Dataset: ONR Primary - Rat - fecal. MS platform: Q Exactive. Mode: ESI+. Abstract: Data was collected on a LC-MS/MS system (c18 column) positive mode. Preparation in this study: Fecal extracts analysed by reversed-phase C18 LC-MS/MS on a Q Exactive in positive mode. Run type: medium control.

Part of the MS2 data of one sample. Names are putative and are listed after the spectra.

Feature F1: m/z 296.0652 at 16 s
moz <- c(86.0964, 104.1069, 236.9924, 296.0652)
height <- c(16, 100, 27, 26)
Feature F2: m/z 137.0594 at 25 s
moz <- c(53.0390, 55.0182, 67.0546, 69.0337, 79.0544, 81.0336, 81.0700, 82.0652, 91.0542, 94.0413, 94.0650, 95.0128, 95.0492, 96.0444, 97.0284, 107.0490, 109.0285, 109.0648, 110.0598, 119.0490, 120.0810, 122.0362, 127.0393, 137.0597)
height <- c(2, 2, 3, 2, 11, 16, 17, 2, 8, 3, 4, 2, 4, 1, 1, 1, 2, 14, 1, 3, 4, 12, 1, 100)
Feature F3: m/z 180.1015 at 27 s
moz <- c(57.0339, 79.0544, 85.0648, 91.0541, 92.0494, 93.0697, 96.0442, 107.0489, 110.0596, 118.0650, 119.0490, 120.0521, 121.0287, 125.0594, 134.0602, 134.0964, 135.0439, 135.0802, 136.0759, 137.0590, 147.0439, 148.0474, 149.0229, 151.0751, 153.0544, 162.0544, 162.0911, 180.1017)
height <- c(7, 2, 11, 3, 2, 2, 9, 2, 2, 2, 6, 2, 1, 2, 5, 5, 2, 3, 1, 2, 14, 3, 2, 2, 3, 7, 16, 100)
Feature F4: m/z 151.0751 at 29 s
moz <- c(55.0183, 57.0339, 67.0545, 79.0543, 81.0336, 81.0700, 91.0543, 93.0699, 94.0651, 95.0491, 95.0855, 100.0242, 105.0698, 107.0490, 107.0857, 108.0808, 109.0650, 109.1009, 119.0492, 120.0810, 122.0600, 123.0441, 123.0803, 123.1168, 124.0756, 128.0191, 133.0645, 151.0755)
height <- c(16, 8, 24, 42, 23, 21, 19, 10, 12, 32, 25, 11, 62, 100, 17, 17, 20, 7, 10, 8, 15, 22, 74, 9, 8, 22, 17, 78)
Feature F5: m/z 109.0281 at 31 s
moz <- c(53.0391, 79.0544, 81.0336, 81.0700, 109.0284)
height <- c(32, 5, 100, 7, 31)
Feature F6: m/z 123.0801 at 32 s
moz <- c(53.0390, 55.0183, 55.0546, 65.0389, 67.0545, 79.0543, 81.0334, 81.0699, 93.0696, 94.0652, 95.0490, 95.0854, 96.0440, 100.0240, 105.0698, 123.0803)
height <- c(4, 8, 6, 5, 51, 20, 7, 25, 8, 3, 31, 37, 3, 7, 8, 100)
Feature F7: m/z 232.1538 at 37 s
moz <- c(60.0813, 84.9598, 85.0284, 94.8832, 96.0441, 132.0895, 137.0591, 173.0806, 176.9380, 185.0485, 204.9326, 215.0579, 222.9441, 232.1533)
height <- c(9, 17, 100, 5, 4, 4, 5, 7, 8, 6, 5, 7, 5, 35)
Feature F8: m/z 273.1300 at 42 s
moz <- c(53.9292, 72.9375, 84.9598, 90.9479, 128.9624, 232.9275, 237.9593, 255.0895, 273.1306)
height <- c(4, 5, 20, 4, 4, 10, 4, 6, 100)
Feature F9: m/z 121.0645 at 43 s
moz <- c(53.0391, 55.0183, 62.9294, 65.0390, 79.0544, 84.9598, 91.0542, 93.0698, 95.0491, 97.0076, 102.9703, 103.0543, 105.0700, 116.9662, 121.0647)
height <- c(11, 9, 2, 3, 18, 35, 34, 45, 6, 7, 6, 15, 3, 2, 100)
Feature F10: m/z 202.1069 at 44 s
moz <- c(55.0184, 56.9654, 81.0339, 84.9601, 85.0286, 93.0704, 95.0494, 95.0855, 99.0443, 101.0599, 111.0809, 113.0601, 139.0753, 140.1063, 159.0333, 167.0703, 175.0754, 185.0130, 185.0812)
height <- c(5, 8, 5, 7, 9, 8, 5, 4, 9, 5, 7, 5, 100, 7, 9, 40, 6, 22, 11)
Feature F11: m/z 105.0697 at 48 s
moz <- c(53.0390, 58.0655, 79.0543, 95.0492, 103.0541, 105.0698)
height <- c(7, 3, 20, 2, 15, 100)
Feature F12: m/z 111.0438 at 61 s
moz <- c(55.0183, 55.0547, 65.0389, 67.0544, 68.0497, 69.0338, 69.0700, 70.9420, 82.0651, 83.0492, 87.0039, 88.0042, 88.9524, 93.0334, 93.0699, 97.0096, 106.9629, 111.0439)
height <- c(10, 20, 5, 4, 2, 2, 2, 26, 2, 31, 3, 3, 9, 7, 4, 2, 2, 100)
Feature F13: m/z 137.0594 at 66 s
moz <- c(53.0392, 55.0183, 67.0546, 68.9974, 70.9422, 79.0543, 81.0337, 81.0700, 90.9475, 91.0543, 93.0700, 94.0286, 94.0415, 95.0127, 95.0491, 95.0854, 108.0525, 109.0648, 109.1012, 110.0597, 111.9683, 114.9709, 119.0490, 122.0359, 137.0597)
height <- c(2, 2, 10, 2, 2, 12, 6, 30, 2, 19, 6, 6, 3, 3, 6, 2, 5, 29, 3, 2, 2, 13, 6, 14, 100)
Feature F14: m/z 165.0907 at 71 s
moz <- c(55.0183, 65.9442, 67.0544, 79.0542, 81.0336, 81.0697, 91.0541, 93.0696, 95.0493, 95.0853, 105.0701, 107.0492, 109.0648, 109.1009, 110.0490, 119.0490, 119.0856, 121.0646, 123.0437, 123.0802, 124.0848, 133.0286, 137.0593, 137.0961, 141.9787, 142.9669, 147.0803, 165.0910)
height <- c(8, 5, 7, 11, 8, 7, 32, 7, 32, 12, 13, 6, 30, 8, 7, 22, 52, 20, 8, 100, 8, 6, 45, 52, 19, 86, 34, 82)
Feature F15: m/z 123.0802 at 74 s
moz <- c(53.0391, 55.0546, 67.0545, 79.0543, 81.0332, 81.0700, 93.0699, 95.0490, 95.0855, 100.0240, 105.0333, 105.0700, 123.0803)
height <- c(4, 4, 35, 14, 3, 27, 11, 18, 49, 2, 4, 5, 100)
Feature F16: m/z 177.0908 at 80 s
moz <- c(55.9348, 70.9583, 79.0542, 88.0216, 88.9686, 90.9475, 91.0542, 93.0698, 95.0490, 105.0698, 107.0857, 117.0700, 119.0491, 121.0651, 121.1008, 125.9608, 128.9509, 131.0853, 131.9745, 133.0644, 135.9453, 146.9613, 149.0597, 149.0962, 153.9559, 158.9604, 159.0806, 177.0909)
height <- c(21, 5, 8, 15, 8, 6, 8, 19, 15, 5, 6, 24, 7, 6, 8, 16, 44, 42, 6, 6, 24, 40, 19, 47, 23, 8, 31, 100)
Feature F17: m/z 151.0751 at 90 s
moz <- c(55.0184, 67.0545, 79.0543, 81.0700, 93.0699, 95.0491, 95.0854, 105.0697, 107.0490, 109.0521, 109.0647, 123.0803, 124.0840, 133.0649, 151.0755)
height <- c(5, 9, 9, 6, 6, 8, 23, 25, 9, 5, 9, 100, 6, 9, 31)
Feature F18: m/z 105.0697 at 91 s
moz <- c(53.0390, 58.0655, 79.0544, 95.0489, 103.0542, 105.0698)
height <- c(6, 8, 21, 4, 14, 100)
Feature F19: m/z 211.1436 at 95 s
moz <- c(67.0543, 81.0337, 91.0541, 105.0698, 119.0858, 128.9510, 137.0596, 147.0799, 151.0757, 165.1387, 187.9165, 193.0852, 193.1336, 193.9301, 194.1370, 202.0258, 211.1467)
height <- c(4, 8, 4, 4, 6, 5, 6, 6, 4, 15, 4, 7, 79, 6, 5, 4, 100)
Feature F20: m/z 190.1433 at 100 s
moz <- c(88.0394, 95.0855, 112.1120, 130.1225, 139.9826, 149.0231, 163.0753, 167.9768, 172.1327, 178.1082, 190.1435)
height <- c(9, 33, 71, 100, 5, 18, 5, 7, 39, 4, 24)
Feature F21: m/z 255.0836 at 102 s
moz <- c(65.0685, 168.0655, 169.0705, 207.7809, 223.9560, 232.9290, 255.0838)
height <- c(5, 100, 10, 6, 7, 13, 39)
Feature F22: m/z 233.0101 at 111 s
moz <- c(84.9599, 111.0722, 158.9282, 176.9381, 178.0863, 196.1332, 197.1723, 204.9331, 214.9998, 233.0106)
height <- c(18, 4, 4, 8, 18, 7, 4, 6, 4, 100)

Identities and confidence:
F1 (296.0652): C8H20NO6P, seen as [M+K]+; assigned to Glycero-3-phosphocholine, C[N+](C)(C)CCOP(=O)([O-])OCC(O)CO. Likely class: Glycerophospholipids. (p = 0.95).
Peaks: 86.0964 C5H12N+; 104.1069 C5H14NO+ choline; 236.9924 C5H11KO6P+ from *CCOP(=O)([O-])OCC(O)CO; 296.0652 C8H20KNO6P+ precursor
Possible structures for C8H20NO6P [M+K]+ (probability): 0.95 Glycero-3-phosphocholine, C[N+](C)(C)CCOP(=O)([O-])OCC(O)CO; 0.05 not listed
F2 (137.0594): Formula only (level 4): ion C8H9O2+; adduct uncertain.
Peaks: 53.0390 C4H5+ (loss of C4H4O2); 55.0182 C3H3O+ (loss of C5H6O); 67.0546 C5H7+ (loss of C3H2O2); 69.0337 C4H5O+ (loss of C4H4O); 79.0544 C6H7+ (loss of C2H2O2); 81.0336 C5H5O+ (loss of C3H4O); 81.0700 C6H9+ (loss of C2O2); 91.0542 C7H7+ (loss of CH2O2); 94.0413 C6H6O+•; 95.0128 C5H3O2+ (loss of C3H6); 95.0492 C6H7O+ (loss of C2H2O); 97.0284 C5H5O2+ (loss of C3H4); 107.0490 C7H7O+ (loss of CH2O); 109.0285 C6H5O2+ (loss of C2H4); 109.0648 C7H9O+ (loss of CO); 119.0490 C8H7O+ (loss of H2O); 122.0362 C7H6O2+•; 137.0597 C8H9O2+ precursor
F3 (180.1015): Likely formula C10H13NO2 ([M+H]+, ion C10H14NO2+).
Peaks: 57.0339 C3H5O+ (loss of C7H9NO); 79.0544 C6H7+ (loss of C4H7NO2); 85.0648 C5H9O+ (loss of C5H5NO); 91.0541 C7H7+ (loss of C3H7NO2); 92.0494 C6H6N+ (loss of C4H8O2); 93.0697 C7H9+ (loss of C3H5NO2); 96.0442 C5H6NO+ (loss of C5H8O); 107.0489 C7H7O+ (loss of C3H7NO); 110.0596 C6H8NO+ (loss of C4H6O); 118.0650 C8H8N+ (loss of C2H6O2); 119.0490 C8H7O+ (loss of C2H7NO); 121.0287 C7H5O2+ (loss of C3H9N); 125.0594 C7H9O2+ (loss of C3H5N); 134.0602 C8H8NO+ (loss of C2H6O); 134.0964 C9H12N+ (loss of CH2O2); 135.0439 C8H7O2+ (loss of C2H7N); 135.0802 C9H11O+ (loss of CH3NO); 136.0759 C8H10NO+ (loss of C2H4O); 137.0590 C8H9O2+ (loss of C2H5N); 151.0751 C9H11O2+ (loss of CH3N); 162.0911 C10H12NO+ (loss of H2O); 180.1017 C10H14NO2+ precursor
Possible structures for C10H13NO2 [M+H]+ (probability): 0.46 fusaric acid, CCCCc1ccc(C(=O)O)nc1; 0.54 not listed
F4 (151.0751): Ion formula C9H11O2+; adduct and structure open. (p = 1.00).
Peaks: 55.0183 C3H3O+ (loss of C6H8O); 57.0339 C3H5O+ (loss of C6H6O); 67.0545 C5H7+ (loss of C4H4O2); 79.0543 C6H7+ (loss of C3H4O2); 81.0336 C5H5O+ (loss of C4H6O); 81.0700 C6H9+ (loss of C3H2O2); 91.0543 C7H7+ (loss of C2H4O2); 93.0699 C7H9+ (loss of C2H2O2); 95.0491 C6H7O+ (loss of C3H4O); 95.0855 C7H11+ (loss of C2O2); 105.0698 C8H9+ (loss of CH2O2); 107.0490 C7H7O+ (loss of C2H4O); 107.0857 C8H11+ (loss of CO2); 109.0650 C7H9O+ (loss of C2H2O); 119.0492 C8H7O+ (loss of CH4O); 123.0441 C7H7O2+ (loss of C2H4); 123.0803 C8H11O+ (loss of CO); 133.0645 C9H9O+ (loss of H2O); 151.0755 C9H11O2+ precursor
F5 (109.0281): Ion formula C6H5O2+; adduct and structure open.
Peaks: 53.0391 C4H5+ (loss of C2O2); 81.0336 C5H5O+ (loss of CO); 109.0284 C6H5O2+ precursor
Possible structures (probability): 0.27 1,4-benzoquinone, O=C1C=CC(=O)C=C1 as [M+H]+; 0.10 5-Hydroxymethyl-2-furancarboxaldehyde, O=Cc1ccc(CO)o1 as [M+H-H2O]+; 0.06 1,2-Benzoquinone, O=C1C=CC=CC1=O as [M+H]+; 0.57 not listed
F6 (123.0801): Ion formula C8H11O+; adduct and structure open. Possibly an in-source product of F4.
Peaks: 53.0390 C4H5+ (loss of C4H6O); 55.0183 C3H3O+ (loss of C5H8); 55.0546 C4H7+ (loss of C4H4O); 65.0389 C5H5+ (loss of C3H6O); 67.0545 C5H7+ (loss of C3H4O); 79.0543 C6H7+ (loss of C2H4O); 81.0334 C5H5O+ (loss of C3H6); 81.0699 C6H9+ (loss of C2H2O); 93.0696 C7H9+ (loss of CH2O); 95.0490 C6H7O+ (loss of C2H4); 95.0854 C7H11+ (loss of CO); 105.0698 C8H9+ (loss of H2O); 123.0803 C8H11O+ precursor
F7 (232.1538): CAR 4:0, C11H21NO4, [M+H]+; acylcarnitine by its class-specific fragments.
Peaks: 60.0813 C3H10N+ (loss of C8H12O4); 85.0284 C4H5O2+ (loss of C7H17NO2); 96.0441 C5H6NO+ (loss of C6H16O3); 137.0591 C8H9O2+ (loss of C3H13NO2); 173.0806 C8H13O4+ (loss of C3H9N); 232.1533 C11H22NO4+ precursor
F8 (273.1300): No annotation.
F9 (121.0645): Ion formula C8H9O+; adduct and structure open. (p = 1.00).
Peaks: 53.0391 C4H5+ (loss of C4H4O); 55.0183 C3H3O+ (loss of C5H6); 65.0390 C5H5+ (loss of C3H4O); 79.0544 C6H7+ (loss of C2H2O); 91.0542 C7H7+ (loss of CH2O); 93.0698 C7H9+ (loss of CO); 95.0491 C6H7O+ (loss of C2H2); 103.0543 C8H7+ (loss of H2O); 121.0647 C8H9O+ precursor
F10 (202.1069): Likely formula C9H12O4 ([M+NH4]+, ion C9H16NO4+). (p = 0.93).
Peaks: 55.0184 C3H3O+ (loss of C6H13NO3); 81.0339 C5H5O+ (loss of C4H11NO3); 85.0286 C4H5O2+ (loss of C5H11NO2); 93.0704 C7H9+ (loss of C2H7NO4); 95.0494 C6H7O+ (loss of C3H9NO3); 95.0855 C7H11+ (loss of C2H5NO4); 99.0443 C5H7O2+ (loss of C4H9NO2); 101.0599 C5H9O2+ (loss of C4H7NO2); 111.0809 C7H11O+ (loss of C2H5NO3); 113.0601 C6H9O2+ (loss of C3H7NO2); 139.0753 C8H11O2+ (loss of CH5NO2); 167.0703 C9H11O3+ (loss of H2O + NH3); 185.0812 C9H13O4+ (loss of NH3)
Possible structures for C9H12O4 [M+NH4]+ (probability): 0.07 6-(5-oxooxolan-2-yl)oxan-2-one, O=C1CCCC(C2CCC(=O)O2)O1; 0.03 CC1(C2CCC(=O)O2)CCC(=O)O1 (in silico); 0.90 not listed
F11 (105.0697): Ion formula C8H9+; adduct and structure open.
Peaks: 53.0390 C4H5+ (loss of C4H4); 79.0543 C6H7+ (loss of C2H2); 105.0698 C8H9+ precursor
F12 (111.0438): Ion formula C6H7O2+; adduct and structure open. (p = 1.00).
Peaks: 55.0183 C3H3O+ (loss of C3H4O); 55.0547 C4H7+ (loss of C2O2); 65.0389 C5H5+ (loss of CH2O2); 67.0544 C5H7+ (loss of CO2); 69.0338 C4H5O+ (loss of C2H2O); 83.0492 C5H7O+ (loss of CO); 93.0334 C6H5O+ (loss of H2O); 111.0439 C6H7O2+ precursor
F13 (137.0594): Ion formula C8H9O2+; adduct and structure open.
Peaks: 53.0392 C4H5+ (loss of C4H4O2); 55.0183 C3H3O+ (loss of C5H6O); 67.0546 C5H7+ (loss of C3H2O2); 68.9974 C3HO2+ (loss of C5H8); 79.0543 C6H7+ (loss of C2H2O2); 81.0337 C5H5O+ (loss of C3H4O); 81.0700 C6H9+ (loss of C2O2); 91.0543 C7H7+ (loss of CH2O2); 93.0700 C7H9+ (loss of CO2); 95.0127 C5H3O2+ (loss of C3H6); 95.0491 C6H7O+ (loss of C2H2O); 109.0648 C7H9O+ (loss of CO); 119.0490 C8H7O+ (loss of H2O); 122.0359 C7H6O2+•; 137.0597 C8H9O2+ precursor
F14 (165.0907): Ion formula C10H13O2+; adduct and structure open. (p = 1.00).
Peaks: 55.0183 C3H3O+ (loss of C7H10O); 67.0544 C5H7+ (loss of C5H6O2); 79.0542 C6H7+ (loss of C4H6O2); 81.0336 C5H5O+ (loss of C5H8O); 81.0697 C6H9+ (loss of C4H4O2); 91.0541 C7H7+ (loss of C3H6O2); 93.0696 C7H9+ (loss of C3H4O2); 95.0493 C6H7O+ (loss of C4H6O); 95.0853 C7H11+ (loss of C3H2O2); 105.0701 C8H9+ (loss of C2H4O2); 107.0492 C7H7O+ (loss of C3H6O); 109.0648 C7H9O+ (loss of C3H4O); 109.1009 C8H13+ (loss of C2O2); 119.0490 C8H7O+ (loss of C2H6O); 119.0856 C9H11+ (loss of CH2O2); 121.0646 C8H9O+ (loss of C2H4O); 123.0437 C7H7O2+ (loss of C3H6); 123.0802 C8H11O+ (loss of C2H2O); 137.0593 C8H9O2+ (loss of C2H4); 137.0961 C9H13O+ (loss of CO); 147.0803 C10H11O+ (loss of H2O); 165.0910 C10H13O2+ precursor
F15 (123.0802): Ion formula C8H11O+; adduct and structure open. (p = 1.00) Possibly an in-source product of F14.
Peaks: 53.0391 C4H5+ (loss of C4H6O); 55.0546 C4H7+ (loss of C4H4O); 67.0545 C5H7+ (loss of C3H4O); 79.0543 C6H7+ (loss of C2H4O); 81.0332 C5H5O+ (loss of C3H6); 81.0700 C6H9+ (loss of C2H2O); 93.0699 C7H9+ (loss of CH2O); 95.0490 C6H7O+ (loss of C2H4); 95.0855 C7H11+ (loss of CO); 105.0700 C8H9+ (loss of H2O); 123.0803 C8H11O+ precursor
F16 (177.0908): Ion formula C11H13O2+; adduct and structure open. (p = 0.99).
Peaks: 79.0542 C6H7+ (loss of C5H6O2); 91.0542 C7H7+ (loss of C4H6O2); 93.0698 C7H9+ (loss of C4H4O2); 95.0490 C6H7O+ (loss of C5H6O); 105.0698 C8H9+ (loss of C3H4O2); 107.0857 C8H11+ (loss of C3H2O2); 117.0700 C9H9+ (loss of C2H4O2); 119.0491 C8H7O+ (loss of C3H6O); 121.0651 C8H9O+ (loss of C3H4O); 121.1008 C9H13+ (loss of C2O2); 131.0853 C10H11+ (loss of CH2O2); 133.0644 C9H9O+ (loss of C2H4O); 149.0597 C9H9O2+ (loss of C2H4); 149.0962 C10H13O+ (loss of CO); 159.0806 C11H11O+ (loss of H2O); 177.0909 C11H13O2+ precursor
F17 (151.0751): Ion formula C9H11O2+; adduct and structure open.
Peaks: 55.0184 C3H3O+ (loss of C6H8O); 67.0545 C5H7+ (loss of C4H4O2); 79.0543 C6H7+ (loss of C3H4O2); 81.0700 C6H9+ (loss of C3H2O2); 93.0699 C7H9+ (loss of C2H2O2); 95.0491 C6H7O+ (loss of C3H4O); 95.0854 C7H11+ (loss of C2O2); 105.0697 C8H9+ (loss of CH2O2); 107.0490 C7H7O+ (loss of C2H4O); 109.0647 C7H9O+ (loss of C2H2O); 123.0803 C8H11O+ (loss of CO); 133.0649 C9H9O+ (loss of H2O); 151.0755 C9H11O2+ precursor
Possible structures for C9H12O3 [M+H-H2O]+ (probability): 0.12 4-(cyclopenten-1-yl)-4-oxobutanoic acid, O=C(O)CCC(=O)C1=CCCC1; 0.08 3-(4-oxocyclohex-2-en-1-yl)propanoic acid, O=C(O)CCC1C=CC(=O)CC1; 0.80 not listed
F18 (105.0697): Ion formula C8H9+; adduct and structure open.
Peaks: 53.0390 C4H5+ (loss of C4H4); 79.0544 C6H7+ (loss of C2H2); 105.0698 C8H9+ precursor
Possible structures (probability): 0.30 Styrene, C=Cc1ccccc1 as [M+H]+; 0.05 4-Ethylphenol, CCc1ccc(O)cc1 as [M+H-H2O]+; 0.04 2-Phenylethanol, OCCc1ccccc1 as [M+H-H2O]+; 0.61 not listed
F19 (211.1436): No annotation.
F20 (190.1433): Likely formula C9H19NO3 ([M+H]+, ion C9H20NO3+). Likely class: Carboxylic acids and derivatives. (p = 0.96).
Peaks: 88.0394 C3H6NO2+ (loss of C6H14O); 95.0855 C7H11+ (loss of C2H9NO3); 112.1120 C7H14N+ (loss of C2H6O3); 130.1225 C7H16NO+ (loss of C2H4O2); 172.1327 C9H18NO2+ (loss of H2O); 190.1435 C9H20NO3+ precursor
Possible structures for C9H19NO3 [M+H]+ (probability): 0.19 CCCCCC(O)C(N)CC(=O)O (in silico); 0.03 CCCCC(O)CC(N)CC(=O)O (in silico); 0.78 not listed
F21 (255.0836): Not annotated.
F22 (233.0101): Unknown.
